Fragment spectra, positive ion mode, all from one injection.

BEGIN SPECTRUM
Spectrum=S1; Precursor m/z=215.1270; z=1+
55.0549 ... 0.04 = C4H7+
67.0548 ... 0.04 = C5H7+
69.0703 ... 0.02 = C5H9+
73.0287 ... 0.01 = C3H5O2+
79.0544 ... 0.02 = C6H7+
81.0701 ... 0.02 = C6H9+
83.0493 ... 0.01 = C5H7O+
83.0859 ... 0.04 = C6H11+
85.0650 ... 0.01 = C5H9O+
91.0544 ... 0.01 = C7H7+
93.0701 ... 0.01 = C7H9+
95.0493 ... 0.01 = C6H7O+
95.0856 ... 0.02 = C7H11+
97.0649 ... 0.01 = C6H9O+
97.1014 ... 0.10 = C7H13+
98.1044 ... 0.01
99.0443 ... 0.01 = C5H7O2+
101.0595 ... 0.01 = C5H9O2+
107.0856 ... 0.05 = C8H11+
109.1013 ... 0.05 = C8H13+
109.1075 ... 0.01
111.0437 ... 0.01 = C6H7O2+
121.1014 ... 0.01 = C9H13+ loss of C2H6O4
123.0808 ... 0.01 = C8H11O+ loss of C3H8O3
125.0959 ... 0.10 = C8H13O+ loss of C3H6O3
127.1116 ... 0.07 = C8H15O+ loss of C3H4O3
135.0801 ... 0.01 = C9H11O+ loss of C2H8O3
151.1107 ... 0.01 = C10H15O+ loss of CH2O2 + H2O
153.0903 ... 0.01 = C9H13O2+ loss of C2H6O2
155.1066 ... 0.01 = C9H15O2+ loss of C2H4O2
171.1004 ... 0.02 = C9H15O3+ loss of C2H4O
179.1054 ... 0.01 = C11H15O2+ loss of 2 H2O
181.0845 ... 0.01
196.1328 ... 0.03
197.1164 ... 0.02 = C11H17O3+ loss of H2O
215.1269 ... 1.00 = C11H19O4+ (precursor)
END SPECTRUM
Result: The ion is C11H19O4+. Estimated probability 0.99. RT 477 s.

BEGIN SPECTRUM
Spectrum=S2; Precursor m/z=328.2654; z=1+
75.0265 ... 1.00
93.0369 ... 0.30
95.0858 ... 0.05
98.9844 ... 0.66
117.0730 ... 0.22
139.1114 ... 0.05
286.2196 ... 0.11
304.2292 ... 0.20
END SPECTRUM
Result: Not annotated. RT 515 s.

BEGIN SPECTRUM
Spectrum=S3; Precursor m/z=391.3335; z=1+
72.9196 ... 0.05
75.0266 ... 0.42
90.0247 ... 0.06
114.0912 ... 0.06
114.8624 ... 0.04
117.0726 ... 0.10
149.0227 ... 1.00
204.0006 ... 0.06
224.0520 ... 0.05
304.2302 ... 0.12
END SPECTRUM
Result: No confident match or formula. RT 656 s.

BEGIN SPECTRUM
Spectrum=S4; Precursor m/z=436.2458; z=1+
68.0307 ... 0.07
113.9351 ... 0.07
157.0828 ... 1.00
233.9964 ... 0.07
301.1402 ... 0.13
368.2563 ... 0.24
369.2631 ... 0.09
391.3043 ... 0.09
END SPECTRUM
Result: Unassigned. RT 835 s.

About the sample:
Listed for the study as a whole: Bacteria, Fungi
Mass spectrometer: Q Exactive Plus
Sample: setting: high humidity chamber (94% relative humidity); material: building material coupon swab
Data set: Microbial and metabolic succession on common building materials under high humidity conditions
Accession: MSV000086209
